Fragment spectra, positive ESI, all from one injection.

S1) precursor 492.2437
VERY STRONG (> 70 %)	209.153 [C13H21O2+] 133.101 [C10H13+]
STRONG (30–70 %)	191.143 [C13H19O+] 173.132 [C13H17+] 121.101 [C9H13+] 109.101 [C8H13+] 109.065 [C7H9O+] 107.086 [C8H11+] 105.070 [C8H9+] 95.049 [C6H7O+] 85.029 [C4H5O2+] 81.070 [C6H9+]
MEDIUM (10–30 %)	83.050 [C5H7O+] 69.034 [C4H5O+]
Interpretation: Likely formula C22H34O11 ([M+NH4]+, ion C22H38NO11+). Collision energy 27.5.

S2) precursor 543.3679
VERY STRONG (> 70 %)	543.369 [precursor]
STRONG (30–70 %)	105.070 [C8H9+] 93.070 [C7H9+] 91.055 [C7H7+] 81.070 [C6H9+] 79.055 [C6H7+] 67.055 [C5H7+]
MEDIUM (10–30 %)	157.101 [C12H13+] 145.101 [C11H13+] 131.086 [C10H11+] 129.070 [C10H9+] 119.086 [C9H11+] 95.086 [C7H11+] 55.055 [C4H7+]
Interpretation: Composition C33H51O6+; not identified further. Collision energy 27.5.

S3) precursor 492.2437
VERY STRONG (> 70 %)	245.078 85.065 [C5H9O+]
STRONG (30–70 %)	227.164 [C13H23O3+] 209.154 [C13H21O2+] 149.133 [C11H17+] 121.101 [C9H13+] 107.086 [C8H11+] 95.086 [C7H11+] 93.070 [C7H9+] 85.029 [C4H5O2+] 81.071 [C6H9+] 69.034 [C4H5O+]
MEDIUM (10–30 %)	87.008 [C3H3O3+] 81.034 [C5H5O+]
Interpretation: Likely formula C22H34O11 ([M+NH4]+, ion C22H38NO11+). Collision energy 27.5.

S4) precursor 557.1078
VERY STRONG (> 70 %)	153.018 [C7H5O4+]
STRONG (30–70 %)	285.039 [C15H9O6+]
MEDIUM (10–30 %)	557.107 [precursor] 405.096 [C23H17O7+]
WEAK (≤ 10 %)	437.051 327.050 311.019 201.054 147.044 67.018
Interpretation: Likely formula C30H20O11 ([M+H]+, ion C30H21O11+). Collision energy 27.5.

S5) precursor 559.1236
VERY STRONG (> 70 %)	271.023
STRONG (30–70 %)	391.080 [C22H15O7+] 153.018 [C7H5O4+]
MEDIUM (10–30 %)	289.034 [C14H9O7+]
WEAK (≤ 10 %)	287.054 243.028 [C13H7O5+] 229.013 227.033 [C13H7O4+] 215.034 [C12H7O4+] 203.034 [C11H7O4+] 187.039 175.039 [C10H7O3+] 147.044 [C9H7O2+] 119.049
Interpretation: Likely formula C30H22O11 ([M+H]+, ion C30H23O11+). Likely class: Flavonoids. Collision energy 27.5.

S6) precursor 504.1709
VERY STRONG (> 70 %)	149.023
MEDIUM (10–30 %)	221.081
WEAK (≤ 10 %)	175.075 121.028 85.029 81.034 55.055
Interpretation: Not annotated. Collision energy 27.5.

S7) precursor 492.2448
VERY STRONG (> 70 %)	133.101 [C10H13+]
STRONG (30–70 %)	191.143 [C13H19O+] 107.086 [C8H11+]
MEDIUM (10–30 %)	173.132 [C13H17+] 131.085 [C10H11+] 105.070 [C8H9+]
WEAK (≤ 10 %)	175.148 [C13H19+] 163.039 [C9H7O3+] 149.133 [C11H17+] 121.101 [C9H13+] 119.086 [C9H11+] 91.055 [C7H7+] 79.055 [C6H7+] 69.034 [C4H5O+]
Interpretation: Likely formula C22H34O11 ([M+NH4]+, ion C22H38NO11+). Collision energy 27.5.

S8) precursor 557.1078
VERY STRONG (> 70 %)	557.107 [precursor] 285.039 [C15H9O6+] 153.018 [C7H5O4+] 147.044 [C9H7O2+]
STRONG (30–70 %)	437.050 [C22H13O10+] 405.096 [C23H17O7+] 327.050 [C17H11O7+] 119.049 [C8H7O+]
MEDIUM (10–30 %)	431.075 353.029 329.028 311.019 303.050 [C15H11O7+] 91.055 [C7H7+]
Interpretation: Likely formula C30H20O11 ([M+H]+, ion C30H21O11+). Likely class: Flavonoids. Collision energy 27.5.

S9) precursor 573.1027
VERY STRONG (> 70 %)	153.018 [C7H5O4+]
STRONG (30–70 %)	573.101 [precursor] 437.050 [C22H13O10+] 421.091 [C23H17O8+] 327.049 [C17H11O7+] 285.039 [C15H9O6+] 163.039 [C9H7O3+]
MEDIUM (10–30 %)	353.028 329.028 311.019 303.049 [C15H11O7+] 145.028 [C9H5O2+] 135.044 [C8H7O2+] 117.034 [C8H5O+]
Interpretation: Likely formula C30H20O12 ([M+H]+, ion C30H21O12+). Likely class: Flavonoids. Collision energy 27.5.
Possible structures for C30H20O12 [M+H]+ (probability): O=C1CC(c2ccc(O)c(O)c2)Oc2c1c(O)cc(O)c2-c1c(-c2cc(=O)c3c(O)cc(O)cc3o2)ccc(O)c1O: 0.07; O=C1CC(c2cc(O)ccc2O)Oc2cc(O)c(-c3c(O)ccc(O)c3-c3cc(=O)c4c(O)cc(O)cc4o3)c(O)c21: 0.06; O=C1CC(c2ccc(O)c(O)c2)Oc2cc(O)c(-c3cc(O)c(O)cc3-c3cc(=O)c4c(O)cc(O)cc4o3)c(O)c21: 0.05; O=C1CC(c2ccc(O)c(O)c2)Oc2cc(O)c(-c3c(-c4cc(=O)c5c(O)cc(O)cc5o4)ccc(O)c3O)c(O)c21: 0.05; not listed: 0.77

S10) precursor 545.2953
VERY STRONG (> 70 %)	291.195 [C18H27O3+] 81.070 [C6H9+]
STRONG (30–70 %)	365.231 [C21H33O5+] 109.065 [C7H9O+] 79.055 [C6H7+]
MEDIUM (10–30 %)	273.184 119.086 [C9H11+] 117.070 [C9H9+] 111.044 [C6H7O2+] 93.070 [C7H9+] 91.055 [C7H7+] 83.050 [C5H7O+] 67.055 [C5H7+] 55.055 [C4H7+]
Interpretation: Composition C27H45O11+; not identified further. Collision energy 27.5.

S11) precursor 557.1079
VERY STRONG (> 70 %)	271.023 147.044 [C9H7O2+]
STRONG (30–70 %)	437.050 [C22H13O10+] 119.049 [C8H7O+]
MEDIUM (10–30 %)	391.082 [C22H15O7+] 377.029 309.039 [C17H9O6+] 299.055 [C16H11O6+] 289.034 [C14H9O7+] 257.044 [C14H9O5+] 253.049 [C15H9O4+] 153.018 [C7H5O4+] 91.055 [C7H7+]
WEAK (≤ 10 %)	215.034 [C12H7O4+]
Interpretation: Likely formula C30H20O11 ([M+H]+, ion C30H21O11+). Collision energy 27.5.

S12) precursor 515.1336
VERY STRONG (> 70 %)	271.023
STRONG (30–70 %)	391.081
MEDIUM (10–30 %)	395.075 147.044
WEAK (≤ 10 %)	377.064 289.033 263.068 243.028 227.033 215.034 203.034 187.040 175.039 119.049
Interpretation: Not annotated. Collision energy 27.5.

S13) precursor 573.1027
VERY STRONG (> 70 %)	271.023 163.039 [C9H7O3+]
STRONG (30–70 %)	437.050 [C22H13O10+] 309.039 [C17H9O6+] 153.018 [C7H5O4+] 137.060 [C8H9O2+] 135.044 [C8H7O2+]
MEDIUM (10–30 %)	377.029 289.033 273.039 [C14H9O6+] 259.096 253.049 [C15H9O4+] 145.029 [C9H5O2+] 97.065 [C6H9O+]
Interpretation: Likely formula C30H20O12 ([M+H]+, ion C30H21O12+). Likely class: Flavonoids. Collision energy 27.5.

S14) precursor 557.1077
VERY STRONG (> 70 %)	153.018 [C7H5O4+]
STRONG (30–70 %)	285.039 [C15H9O6+]
MEDIUM (10–30 %)	557.107 [precursor] 405.096 [C23H17O7+]
WEAK (≤ 10 %)	437.049 311.018 257.044 201.055 189.054 147.044 67.019
Interpretation: Likely formula C30H20O11 ([M+H]+, ion C30H21O11+). Collision energy 27.5.

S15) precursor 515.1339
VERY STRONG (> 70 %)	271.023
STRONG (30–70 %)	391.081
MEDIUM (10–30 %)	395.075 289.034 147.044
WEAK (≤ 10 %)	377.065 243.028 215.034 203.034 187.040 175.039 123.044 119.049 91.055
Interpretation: No annotation. Collision energy 27.5.

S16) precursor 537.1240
VERY STRONG (> 70 %)	121.029 [C7H5O2+]
STRONG (30–70 %)	195.029 [C9H7O5+]
MEDIUM (10–30 %)	313.070 [C17H13O6+] 261.039 [C13H9O6+] 219.029 [C11H7O5+] 191.034 [C10H7O4+] 177.018 [C9H5O4+] 163.039 [C9H7O3+] 153.018 [C7H5O4+] 151.039 [C8H7O3+] 137.060 [C8H9O2+] 85.029 [C4H5O2+] 68.998 [C3HO2+]
WEAK (≤ 10 %)	289.070 [C15H13O6+]
Interpretation: Likely formula C24H24O14 ([M+H]+, ion C24H25O14+). Collision energy 27.5.

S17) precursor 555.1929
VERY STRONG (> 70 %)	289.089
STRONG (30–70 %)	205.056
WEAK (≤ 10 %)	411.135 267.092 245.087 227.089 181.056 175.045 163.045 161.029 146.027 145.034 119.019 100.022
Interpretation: No confident match or formula. Collision energy 27.5.

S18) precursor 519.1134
VERY STRONG (> 70 %)	313.070 [C17H13O6+] 283.060 [C16H11O5+]
STRONG (30–70 %)	295.060 [C17H11O5+] 284.068 [C16H12O5+•]
MEDIUM (10–30 %)	519.112 [precursor] 379.080 [C21H15O7+] 337.071 [C19H13O6+] 323.091 [C19H15O5+] 297.076 [C17H13O5+] 165.018 [C8H5O4+] 124.076 121.029 [C7H5O2+] 85.029 [C4H5O2+] 69.034
Interpretation: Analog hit: Eriodictyol-7-O-glucoside | O=C1CC(c2ccc(O)c(O)c2)Oc2cc(OC3OC(CO)C(O)C(O)C3O)cc(O)c21 | [M+H-H2O]+ | delta +86.0004 | +C3H2O3. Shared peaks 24, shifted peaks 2. Ion formula C24H23O13+. The formula is firmer than the structure. Collision energy 27.5.

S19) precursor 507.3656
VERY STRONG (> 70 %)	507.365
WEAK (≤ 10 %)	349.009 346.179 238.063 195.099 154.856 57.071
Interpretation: Unassigned. Collision energy 27.5.

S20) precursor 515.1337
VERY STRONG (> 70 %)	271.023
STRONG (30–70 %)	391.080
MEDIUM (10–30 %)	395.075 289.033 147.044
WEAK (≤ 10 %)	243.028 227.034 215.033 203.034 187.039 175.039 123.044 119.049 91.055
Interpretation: Unknown. Collision energy 27.5.

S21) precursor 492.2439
VERY STRONG (> 70 %)	97.065 [C6H9O+]
STRONG (30–70 %)	227.164 [C13H23O3+] 127.039 [C6H7O3+] 87.008 [C3H3O3+] 85.029 [C4H5O2+]
MEDIUM (10–30 %)	191.143 [C13H19O+] 133.101 [C10H13+] 121.101 [C9H13+] 109.029 [C6H5O2+] 107.086 [C8H11+] 105.018 [C3H5O4+] 97.029 [C5H5O2+] 81.034 [C5H5O+] 69.034 [C4H5O+]
Interpretation: Likely formula C22H34O11 ([M+NH4]+, ion C22H38NO11+). Collision energy 27.5.

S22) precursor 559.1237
VERY STRONG (> 70 %)	271.023
STRONG (30–70 %)	391.081 [C22H15O7+] 153.018 [C7H5O4+]
MEDIUM (10–30 %)	289.034 [C14H9O7+]
WEAK (≤ 10 %)	287.054 243.028 229.013 227.034 [C13H7O4+] 215.034 [C12H7O4+] 203.034 [C11H7O4+] 187.038 175.039 [C10H7O3+] 147.044 [C9H7O2+] 119.049
Interpretation: Likely formula C30H22O11 ([M+H]+, ion C30H23O11+). Likely class: Flavonoids. Collision energy 27.5.

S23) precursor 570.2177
VERY STRONG (> 70 %)	355.117 137.060 [C8H9O2+] 85.029 [C4H5O2+]
STRONG (30–70 %)	373.128 [C20H21O7+] 343.117 [C19H19O6+] 325.107 313.107 [C18H17O5+] 285.111 253.085 [C16H13O3+] 161.060 [C10H9O2+] 97.029 [C5H5O2+] 69.034 [C4H5O+]
MEDIUM (10–30 %)	281.080 [C17H13O4+] 225.091 [C15H13O2+]
Interpretation: Likely formula C26H32O13 ([M+NH4]+, ion C26H36NO13+). Collision energy 27.5.

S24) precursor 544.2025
VERY STRONG (> 70 %)	137.060 [C8H9O2+]
STRONG (30–70 %)	329.101 162.067 [C10H10O2+•] 147.044 [C9H7O2+]
MEDIUM (10–30 %)	317.101 [C17H17O6+] 299.091 [C17H15O5+] 297.075 [C17H13O5+] 193.049 [C10H9O4+] 161.060 [C10H9O2+] 151.039 [C8H7O3+] 150.067 [C9H10O2+•] 149.060 [C9H9O2+] 121.065 [C8H9O+] 119.049 [C8H7O+]
Interpretation: Likely formula C24H30O13 ([M+NH4]+, ion C24H34NO13+). Likely class: Lignan glycosides. Collision energy 27.5.

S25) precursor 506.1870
VERY STRONG (> 70 %)	163.039 [C9H7O3+]
MEDIUM (10–30 %)	325.091 [C15H17O8+] 145.028 [C9H5O2+] 135.044 [C8H7O2+] 111.044 [C6H7O2+]
WEAK (≤ 10 %)	129.055 117.034 101.060 [C5H9O2+] 97.029 [C5H5O2+] 89.039 85.029 73.065 69.034 [C4H5O+]
Interpretation: Likely formula C21H28O13 ([M+NH4]+, ion C21H32NO13+). Collision energy 27.5.

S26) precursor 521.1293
VERY STRONG (> 70 %)	195.029 [C9H7O5+]
STRONG (30–70 %)	261.039 [C13H9O6+]
MEDIUM (10–30 %)	381.096 [C21H17O7+] 339.086 [C19H15O6+] 315.085 297.076 [C17H13O5+] 284.064 219.029 [C11H7O5+] 191.034 [C10H7O4+] 183.029 [C8H7O5+] 177.018 [C9H5O4+] 165.018 [C8H5O4+] 147.044 [C9H7O2+] 85.029 [C4H5O2+]
Interpretation: Likely formula C24H24O13 ([M+H]+, ion C24H25O13+). Collision energy 27.5.

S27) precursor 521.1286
VERY STRONG (> 70 %)	153.018 [C7H5O4+]
STRONG (30–70 %)	273.075 [C15H13O5+]
MEDIUM (10–30 %)	171.028 [C7H7O5+] 147.044 [C9H7O2+]
WEAK (≤ 10 %)	119.049 [C8H7O+] 107.049 85.029 81.034 67.019 [C4H3O+]
Interpretation: Composition C24H25O13+; not identified further. Likely class: Flavonoids. Collision energy 27.5.

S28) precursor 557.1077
VERY STRONG (> 70 %)	557.107 [precursor] 285.039 [C15H9O6+] 153.018 [C7H5O4+] 147.044 [C9H7O2+]
STRONG (30–70 %)	437.049 [C22H13O10+] 405.096 [C23H17O7+] 327.049 [C17H11O7+] 119.049 [C8H7O+]
MEDIUM (10–30 %)	431.075 [C24H15O8+] 353.028 329.029 [C16H9O8+] 311.018 303.049 [C15H11O7+] 91.055 [C7H7+]
Interpretation: Likely formula C30H20O11 ([M+H]+, ion C30H21O11+). Likely class: Flavonoids. Collision energy 27.5.

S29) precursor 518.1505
VERY STRONG (> 70 %)	203.034 [C11H7O4+]
STRONG (30–70 %)	339.071 [C15H15O9+]
MEDIUM (10–30 %)	291.049 [C14H11O7+] 279.049 [C13H11O7+] 231.029 [C12H7O5+] 163.039 [C9H7O3+] 147.044 [C9H7O2+] 85.029 [C4H5O2+]
WEAK (≤ 10 %)	261.039 [C13H9O6+] 233.044 [C12H9O5+] 215.034 [C12H7O4+] 205.049 [C11H9O4+] 97.029 [C5H5O2+] 69.034 [C4H5O+]
Interpretation: Likely formula C21H24O14 ([M+NH4]+, ion C21H28NO14+). Collision energy 27.5.

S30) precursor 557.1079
VERY STRONG (> 70 %)	271.023 147.044 [C9H7O2+]
STRONG (30–70 %)	437.050 [C22H13O10+] 153.018 [C7H5O4+] 119.049 [C8H7O+]
MEDIUM (10–30 %)	391.081 [C22H15O7+] 377.029 309.039 [C17H9O6+] 299.054 [C16H11O6+] 289.034 [C14H9O7+] 257.044 [C14H9O5+] 253.049 [C15H9O4+] 215.034 [C12H7O4+] 91.055 [C7H7+]
Interpretation: Likely formula C30H20O11 ([M+H]+, ion C30H21O11+). Collision energy 27.5.

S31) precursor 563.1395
VERY STRONG (> 70 %)	315.086 [C17H15O6+]
MEDIUM (10–30 %)	300.062 [C16H12O6+•] 167.034 [C8H7O4+]
WEAK (≤ 10 %)	299.054 [C16H11O6+] 283.060 [C16H11O5+] 271.059 [C15H11O5+] 259.096 255.065 [C15H11O4+] 127.039 [C6H7O3+] 109.029 87.008 [C3H3O3+] 85.029 [C4H5O2+] 81.034 [C5H5O+] 69.034 [C4H5O+]
Interpretation: Likely formula C26H26O14 ([M+H]+, ion C26H27O14+). Likely class: Isoflavonoids. Collision energy 27.5.

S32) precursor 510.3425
VERY STRONG (> 70 %)	510.342 [precursor] 236.149 [C10H22NO5+]
STRONG (30–70 %)	58.066 [C3H8N+]
MEDIUM (10–30 %)	492.333 [C28H46NO6+ loss of H2O] 60.082 [C3H10N+] 59.074
WEAK (≤ 10 %)	275.201 [C18H27O2+] 144.102 [C7H14NO2+] 87.045 [C4H7O2+] 85.029 [C4H5O2+] 81.070 [C6H9+] 75.045 67.055 [C5H7+] 57.034 [C3H5O+]
Interpretation: Composition C28H48NO7+; not identified further. Collision energy 27.5.

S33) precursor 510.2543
VERY STRONG (> 70 %)	209.153 [C13H21O2+]
STRONG (30–70 %)	121.101 [C9H13+] 107.086 [C8H11+]
MEDIUM (10–30 %)	167.143 [C11H19O+] 151.112 [C10H15O+] 133.101 [C10H13+] 109.101 [C8H13+] 109.065 [C7H9O+] 95.050 [C6H7O+] 93.070 [C7H9+] 85.029 [C4H5O2+] 83.086 [C6H11+] 83.050 [C5H7O+] 55.055 [C4H7+]
Interpretation: Likely formula C22H36O12 ([M+NH4]+, ion C22H40NO12+). Collision energy 27.5.

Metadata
Study organism: Alsophila spinulosa
MS platform: Q Exactive
Project: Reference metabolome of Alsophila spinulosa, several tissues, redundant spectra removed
